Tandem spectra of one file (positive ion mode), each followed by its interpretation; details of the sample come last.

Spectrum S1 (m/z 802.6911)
big peaks (> 40 %): 69.0698 [C5H9+], 74.0962, 95.0853 [C7H11+], 102.1276, 109.1010 [C8H13+], 505.4252 [C32H57O4+], 531.4385 [C34H59O4+], 573.4871 [C37H65O4+]
mid-size peaks (10–40 %): 67.0542 [C5H7+], 81.0699 [C6H9+], 83.0854 [C6H11+], 92.0094, 121.1012 [C9H13+], 123.1162 [C9H15+], 135.1168 [C10H15+], 287.9055, 309.7255, 311.2580 [C19H35O3+], 366.9933, 483.9816, 547.4711 [C35H63O4+], 649.3120
Interpretation: Ion formula C50H92NO6+; adduct and structure open. Class: Glycerolipids. Estimated probability 0.99. RT = 1398 s CE 30.

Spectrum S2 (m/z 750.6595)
big peaks (> 40 %): 88.1117, 92.0118, 121.1005 [C9H13+], 479.4059
mid-size peaks (10–40 %): 57.0699 [C4H9+], 67.0542 [C5H7+], 69.0699 [C5H9+], 71.0850 [C5H11+], 81.0697 [C6H9+], 83.0853 [C6H11+], 85.1012 [C6H13+], 93.0700 [C7H9+], 95.0853 [C7H11+], 97.1011 [C7H13+], 109.1014 [C8H13+], 110.8858, 123.1166 [C9H15+], 135.1161 [C10H15+], 237.2194, 352.1688, 507.4400 [C32H59O4+], 547.4657
Interpretation: Ion formula C46H88NO6+; adduct and structure open. Class: Glycerolipids. Estimated probability 1.00. RT = 1386 s CE 30.

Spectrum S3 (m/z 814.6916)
big peaks (> 40 %): 67.0540 [C5H7+], 81.0698 [C6H9+], 92.0079, 93.0696 [C7H9+], 95.0851 [C7H11+], 97.1010 [C7H13+], 109.1010 [C8H13+], 121.1011 [C9H13+], 135.1160 [C10H15+], 519.4391 [C33H59O4+], 547.4688 [C35H63O4+]
mid-size peaks (10–40 %): 69.0698 [C5H9+], 83.0853 [C6H11+], 107.0851 [C8H11+], 123.1160 [C9H15+], 149.1326 [C11H17+], 196.1773, 283.2281 [C20H29N+•], 311.2583 [C19H35O3+], 508.2661, 632.8679, 749.5251
Interpretation: Ion formula C51H92NO6+; adduct and structure open. Class: Glycerolipids. Estimated probability 1.00. RT = 1391 s CE 30.

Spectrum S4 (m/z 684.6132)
big peaks (> 40 %): 57.0700 [C4H9+], 71.0490 [C4H7O+], 383.3140 [C23H43O4+], 411.3466 [C25H47O4+], 579.5339 [C37H71O4+]
mid-size peaks (10–40 %): 71.0853 [C5H11+], 81.0696 [C6H9+], 83.0854 [C6H11+], 85.1010 [C6H13+], 92.0113, 95.0853 [C7H11+], 97.1010 [C7H13+], 109.1011 [C8H13+], 123.1167 [C9H15+], 239.2362 [C16H31O+]
small peaks (≤ 10 %): 67.0542 [C5H7+], 69.0699 [C5H9+], 92.0069, 111.1167 [C8H15+], 137.1327 [C10H17+], 256.0677, 267.2668 [C18H35O+]
Interpretation: C41H82NO6+; most likely C41H78O6 as [M+NH4]+. No structure assigned. Class: Glycerolipids. Estimated probability 0.99. RT = 1397 s CE 30.

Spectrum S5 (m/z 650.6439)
big peaks (> 40 %): 264.2673 [C18H34N+]
mid-size peaks (10–40 %): 252.2678 [C17H34N+], 282.2786 [C18H36NO+]
small peaks (≤ 10 %): 92.0091, 368.3873
Interpretation: ceramide; Cer 18:1;O2/24:0; C42H83NO3; [M+H]+. Double-bond positions are not determined. RT = 1389 s CE 30.

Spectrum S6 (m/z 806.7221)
big peaks (> 40 %): 88.1119
small peaks (≤ 10 %): 60.0811, 79.9782, 193.9662, 240.9478, 549.4877 [C35H65O4+], 553.9278
Interpretation: Ion formula C50H96NO6+; adduct and structure open. Class: Glycerolipids. Estimated probability 0.90. RT = 1386 s CE 30.

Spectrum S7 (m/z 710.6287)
big peaks (> 40 %): 71.0490 [C4H7O+], 92.0085, 409.3302 [C25H45O4+], 411.3474 [C25H47O4+], 605.5469 [C39H73O4+]
mid-size peaks (10–40 %): 57.0699 [C4H9+], 67.0540 [C5H7+], 69.0698 [C5H9+], 71.0853 [C5H11+], 81.0697 [C6H9+], 83.0850 [C6H11+], 85.1011 [C6H13+], 95.0853 [C7H11+], 97.1008 [C7H13+], 109.1007 [C8H13+], 111.1165 [C8H15+], 121.1008 [C9H13+], 135.1162 [C10H15+], 265.2533, 437.3590, 484.2935, 694.2987
Interpretation: C43H84NO6+; most likely C43H80O6 as [M+NH4]+. No structure assigned. Class: Glycerolipids. Estimated probability 0.99. RT = 1398 s CE 30.

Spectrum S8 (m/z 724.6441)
big peaks (> 40 %): 57.0700 [C4H9+], 71.0853 [C5H11+], 81.0697 [C6H9+], 83.0853 [C6H11+], 95.0853 [C7H11+], 451.3785 [C28H51O4+], 453.3918 [C28H53O4+], 549.4865 [C35H65O4+]
mid-size peaks (10–40 %): 67.0541 [C5H7+], 69.0699 [C5H9+], 85.1009 [C6H13+], 97.1011 [C7H13+], 109.1007 [C8H13+], 121.1011 [C9H13+], 123.1167 [C9H15+], 135.1167 [C10H15+], 141.1268 [C9H17O+], 425.3627 [C26H49O4+], 479.4102 [C30H55O4+], 481.4228 [C30H57O4+], 495.4368, 563.4998 [C36H67O4+]
Interpretation: [M+NH4]+ of TG 41:1, C44H82O6 (rule-based lipid annotation). RT = 1396 s CE 30.

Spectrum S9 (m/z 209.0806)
big peaks (> 40 %): 149.0231 [C8H5O3+]
small peaks (≤ 10 %): 167.0335
Interpretation: C11H13O4+; most likely C11H12O4 as [M+H]+. No structure assigned. Class: Benzene and substituted derivatives. Estimated probability 1.00. RT = 1395 s CE 30.
Structure candidates for C11H12O4 [M+H]+, most likely first: 2-propoxycarbonylbenzoic acid, CCCOC(=O)c1ccccc1C(=O)O 0.27; something else 0.73

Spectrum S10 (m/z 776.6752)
big peaks (> 40 %): 505.4253 [C32H57O4+], 547.4724 [C35H63O4+]
mid-size peaks (10–40 %): 55.0543 [C4H7+], 67.0542 [C5H7+], 69.0699 [C5H9+], 81.0697 [C6H9+], 83.0852 [C6H11+], 93.0696 [C7H9+], 95.0852 [C7H11+], 97.1009 [C7H13+], 109.1008 [C8H13+], 111.1167 [C8H15+], 121.1011 [C9H13+], 135.1165 [C10H15+], 237.2201 [C16H29O+], 533.4538 [C34H61O4+]
small peaks (≤ 10 %): 79.0540 [C6H7+], 92.0080, 107.0855 [C8H11+], 123.1166 [C9H15+], 149.1321 [C11H17+], 195.1746 [C13H23O+]
Interpretation: triacylglycerol; TG 45:3; C48H86O6; [M+NH4]+. RT = 1389 s CE 30.

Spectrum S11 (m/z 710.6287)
big peaks (> 40 %): 57.0700 [C4H9+], 71.0853 [C5H11+], 95.0854 [C7H11+], 99.0800 [C6H11O+], 411.3458 [C25H47O4+], 412.3496, 437.3630 [C27H49O4+], 438.3635, 578.5223
mid-size peaks (10–40 %): 67.0540 [C5H7+], 69.0699 [C5H9+], 81.0696 [C6H9+], 83.0852 [C6H11+], 85.1010 [C6H13+], 97.1009 [C7H13+], 100.0836, 109.1010 [C8H13+], 111.1165 [C8H15+], 121.1011 [C9H13+], 135.1167 [C10H15+], 550.4916, 577.5173 [C37H69O4+]
Interpretation: triacylglycerol; TG 40:1; C43H80O6; [M+NH4]+. RT = 1383 s CE 30.

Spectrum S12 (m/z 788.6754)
big peaks (> 40 %): 60.0808, 521.4608
mid-size peaks (10–40 %): 67.0542 [C5H7+], 69.0696 [C5H9+], 81.0696 [C6H9+], 83.0853 [C6H11+], 88.1122, 92.0069, 92.0128, 93.0696 [C7H9+], 95.0857 [C7H11+], 97.1011 [C7H13+], 109.1010 [C8H13+], 119.0850 [C9H11+], 121.1006 [C9H13+], 123.1166 [C9H15+], 135.1168 [C10H15+], 517.4171, 519.4382 [C33H59O4+], 543.4363, 547.4661, 646.0941
Interpretation: Ion formula C49H90NO6+; adduct and structure open. Class: Glycerolipids. Estimated probability 0.99. RT = 1401 s CE 30.

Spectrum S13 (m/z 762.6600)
big peaks (> 40 %): 67.0540 [C5H7+], 81.0697 [C6H9+], 83.0853 [C6H11+], 95.0853 [C7H11+], 109.1011 [C8H13+], 121.1011 [C9H13+], 491.4076 [C31H55O4+], 521.4544 [C33H61O4+]
mid-size peaks (10–40 %): 57.0700 [C4H9+], 69.0698 [C5H9+], 71.0853 [C5H11+], 92.0099, 93.0699 [C7H9+], 97.1008 [C7H13+], 107.0853 [C8H11+], 123.1166 [C9H15+], 135.1168 [C10H15+], 149.1320 [C11H17+], 493.4233 [C31H57O4+], 519.4376 [C33H59O4+], 549.4808, 575.4982
Interpretation: Level 3: TG 44:3 | C47H84O6 | [M+NH4]+. RT = 1393 s CE 30.

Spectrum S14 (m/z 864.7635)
big peaks (> 40 %): 67.0542 [C5H7+], 69.0699 [C5H9+], 81.0700 [C6H9+], 83.0855 [C6H11+], 92.0080, 95.0854 [C7H11+], 109.1010 [C8H13+], 519.4390 [C33H59O4+], 549.4830
mid-size peaks (10–40 %): 91.0541 [C7H7+], 97.1007 [C7H13+], 102.1276, 121.1006 [C9H13+], 123.1166 [C9H15+], 135.1167 [C10H15+], 147.1325, 294.0288, 465.8857, 521.3079, 575.5043 [C37H67O4+], 577.5178 [C37H69O4+], 591.4955 [C37H67O5+]
Interpretation: Ion formula C53H102NO7+; adduct and structure open. Class: Glycerolipids. Estimated probability 0.94. RT = 1386 s CE 30.

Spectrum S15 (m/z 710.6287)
big peaks (> 40 %): 57.0700 [C4H9+], 71.0854 [C5H11+], 95.0854 [C7H11+], 411.3458 [C25H47O4+], 437.3626 [C27H49O4+], 577.5217 [C40H67NO+•]
mid-size peaks (10–40 %): 67.0542 [C5H7+], 69.0696 [C5H9+], 71.0490 [C4H7O+], 81.0696 [C6H9+], 83.0853 [C6H11+], 85.1011 [C6H13+], 92.0079, 97.1007 [C7H13+], 99.0803 [C6H11O+], 109.1010 [C8H13+], 121.1011 [C9H13+], 123.1165 [C9H15+], 135.1168 [C10H15+], 383.3144 [C23H43O4+], 409.3285, 439.3744
Interpretation: Ion formula C43H84NO6+; adduct and structure open. Class: Glycerolipids. Estimated probability 1.00. RT = 1390 s CE 30.

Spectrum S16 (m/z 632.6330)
big peaks (> 40 %): 264.2672 [C18H34N+]
mid-size peaks (10–40 %): 282.2789 [C18H36NO+]
small peaks (≤ 10 %): 82.0649, 92.0108, 252.2679 [C17H34N+]
Interpretation: Cer 18:1;O2/24:0, C42H83NO3, [M+H-H2O]+; ceramide by its class-specific fragments. RT = 1389 s CE 30.

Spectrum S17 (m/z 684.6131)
big peaks (> 40 %): 71.0854 [C5H11+], 411.3464 [C25H47O4+], 551.5029 [C35H67O4+]
mid-size peaks (10–40 %): 57.0700 [C4H9+], 81.0696 [C6H9+], 83.0853 [C6H11+], 85.1011 [C6H13+], 95.0854 [C7H11+], 99.0801 [C6H11O+], 109.1010 [C8H13+], 239.2366 [C16H31O+]
small peaks (≤ 10 %): 67.0540 [C5H7+], 69.0698 [C5H9+], 92.0113, 97.1012 [C7H13+], 111.1166, 123.1169 [C9H15+], 137.1321, 313.2733, 397.3280, 411.2900, 411.4034
Interpretation: triacylglycerol; TG 38:0; C41H78O6; [M+NH4]+. RT = 1390 s CE 30.

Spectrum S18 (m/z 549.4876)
big peaks (> 40 %): 57.0700 [C4H9+], 69.0698 [C5H9+], 71.0853 [C5H11+], 81.0697 [C6H9+], 83.0853 [C6H11+], 85.1008 [C6H13+], 95.0850 [C7H11+], 97.1011 [C7H13+], 109.1010 [C8H13+], 549.4835 [C35H65O4+ precursor]
mid-size peaks (10–40 %): 55.0542 [C4H7+], 67.0543 [C5H7+], 68.0199, 102.1276, 121.1007 [C9H13+], 135.1175, 149.1319 [C11H17+], 157.9322, 195.8240, 349.7029
Interpretation: Ion formula C35H65O4+; adduct and structure open. Class: Glycerolipids. Estimated probability 1.00. RT = 1397 s CE 30.

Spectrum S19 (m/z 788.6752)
big peaks (> 40 %): 67.0541 [C5H7+], 69.0699 [C5H9+], 81.0696 [C6H9+], 83.0853 [C6H11+], 88.1118, 95.0853 [C7H11+], 109.1010 [C8H13+], 121.1011 [C9H13+], 135.1168 [C10H15+], 517.4238 [C33H57O4+], 519.4396 [C33H59O4+], 547.4734
mid-size peaks (10–40 %): 55.0542 [C4H7+], 57.0700 [C4H9+], 79.0540 [C6H7+], 93.0695 [C7H9+], 97.1012 [C7H13+], 107.0855 [C8H11+], 111.1163 [C8H15+], 123.1166 [C9H15+], 237.2213 [C16H29O+], 545.4537 [C35H61O4+]
Interpretation: Ion formula C49H90NO6+; adduct and structure open. Class: Glycerolipids. Estimated probability 0.99. RT = 1394 s CE 30.

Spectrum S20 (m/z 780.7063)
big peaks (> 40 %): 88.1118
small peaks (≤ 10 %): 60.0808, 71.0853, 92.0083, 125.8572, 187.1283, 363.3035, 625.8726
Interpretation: Ion formula C48H94NO6+; adduct and structure open. Class: Glycerolipids. Estimated probability 0.95. RT = 1385 s CE 30.

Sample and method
Sample origin: Mus musculus
Instrument: Thermo Q Exactive Orbitrap
Sample metadata: time: 96 h; dose: 100 uM; cobalamin: 500 nM; material: differentiated adipocytes (cultured cells); genotype: Bckdha knockout; strain: 3T3-L1; treatment: iso-FA 16:0[D7] tracer
Study: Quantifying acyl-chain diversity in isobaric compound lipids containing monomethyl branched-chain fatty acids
